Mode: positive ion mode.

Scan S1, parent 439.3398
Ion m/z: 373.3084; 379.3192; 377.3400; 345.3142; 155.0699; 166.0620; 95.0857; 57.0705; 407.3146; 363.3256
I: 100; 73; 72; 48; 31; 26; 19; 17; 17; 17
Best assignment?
C26H47O5+; most likely C26H46O5 as [M+H]+. No structure assigned. RT = 27.0 min.
Peaks:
57.0705 C4H9+
95.0857 C7H11+
155.0699 C8H11O3+
166.0620 C9H10O3+•
345.3142 C24H41O+ (C2H6O4 lost)
363.3256 C24H43O2+ (C2H4O3 lost)
373.3084 C25H41O2+ (CH6O3 lost)
377.3400 C25H45O2+ (CH2O3 lost)
379.3192 C24H43O3+ (C2H4O2 lost)
407.3146 C25H43O4+ (CH4O lost)

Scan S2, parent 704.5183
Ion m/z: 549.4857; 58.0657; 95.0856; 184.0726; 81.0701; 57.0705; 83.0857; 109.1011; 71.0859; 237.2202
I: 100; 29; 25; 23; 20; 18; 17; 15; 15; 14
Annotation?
C38H75NO8P+; most likely C38H74NO8P as [M+H]+. No structure assigned. Likely class: Glycerophospholipids. RT = 27.0 min.
Peaks:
57.0705 C4H9+
58.0657 C3H8N+
71.0859 C5H11+
81.0701 C6H9+
83.0857 C6H11+
95.0856 C7H11+
109.1011 C8H13+
184.0726 C5H15NO4P+
237.2202 C16H29O+
549.4857 C35H65O4+ (C3H10NO4P lost)
Candidates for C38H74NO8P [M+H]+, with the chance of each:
CCCCCCC=CCCCCCCCC(=O)OC(COC(=O)CCCCCCCCCCCCCCC)COP(=O)(O)OCCNC (0.45)
CCCCC=CCCCCCCCC(=O)OC(COC(=O)CCCCCCCCCCCCCCCCC)COP(=O)(O)OCCNC (0.03)
something else (0.52)

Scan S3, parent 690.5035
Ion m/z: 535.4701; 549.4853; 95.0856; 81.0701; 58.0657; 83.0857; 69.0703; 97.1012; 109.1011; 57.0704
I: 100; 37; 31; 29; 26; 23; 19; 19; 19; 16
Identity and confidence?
The ion is C37H73NO8P+. Likely class: Glycerophospholipids. RT = 27.0 min.
Peaks:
57.0704 C4H9+
58.0657 C3H8N+
69.0703 C5H9+
81.0701 C6H9+
83.0857 C6H11+
95.0856 C7H11+
97.1012 C7H13+
109.1011 C8H13+
535.4701 C34H63O4+ (C3H10NO4P lost)
549.4853 C35H65O4+ (C2H8NO4P lost)

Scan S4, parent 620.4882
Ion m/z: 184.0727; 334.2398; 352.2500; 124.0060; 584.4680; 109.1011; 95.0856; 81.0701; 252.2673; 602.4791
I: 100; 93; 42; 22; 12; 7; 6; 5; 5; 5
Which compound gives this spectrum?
Formula C34H69NO6S ([M+H]+), rings plus double bonds: 1. No structure assigned. RT = 27.0 min.
Peaks:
81.0701 C6H9+
95.0856 C7H11+
109.1011 C8H13+
124.0060 C2H6NO3S+
184.0727 C9H12O4+•
252.2673 C17H34N+
334.2398 C17H36NO3S+
352.2500 C17H38NO4S+
584.4680 C34H66NO4S+ (2 H2O lost)
602.4791 C34H68NO5S+ (H2O lost)

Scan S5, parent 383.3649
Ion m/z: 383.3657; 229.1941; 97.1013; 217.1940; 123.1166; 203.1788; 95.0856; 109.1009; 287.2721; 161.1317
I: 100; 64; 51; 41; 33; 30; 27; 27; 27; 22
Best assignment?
The ion is C28H47+. RT = 27.0 min.
Peaks:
95.0856 C7H11+
97.1013 C7H13+
109.1009 C8H13+
123.1166 C9H15+
161.1317 C12H17+
203.1788 C15H23+ (C13H24 lost)
217.1940 C16H25+ (C12H22 lost)
229.1941 C17H25+ (C11H22 lost)
287.2721 C21H35+ (C7H12 lost)
383.3657 C28H47+ precursor

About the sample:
Organism: Olleya algicola
Instrument: Q Exactive Plus
Preparation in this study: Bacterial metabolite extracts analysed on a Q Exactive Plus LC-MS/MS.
Material: bacterial metabolite extract
Setting: Wadden Sea isolate
Project: microbeMASST submission MPI Bremen
Repository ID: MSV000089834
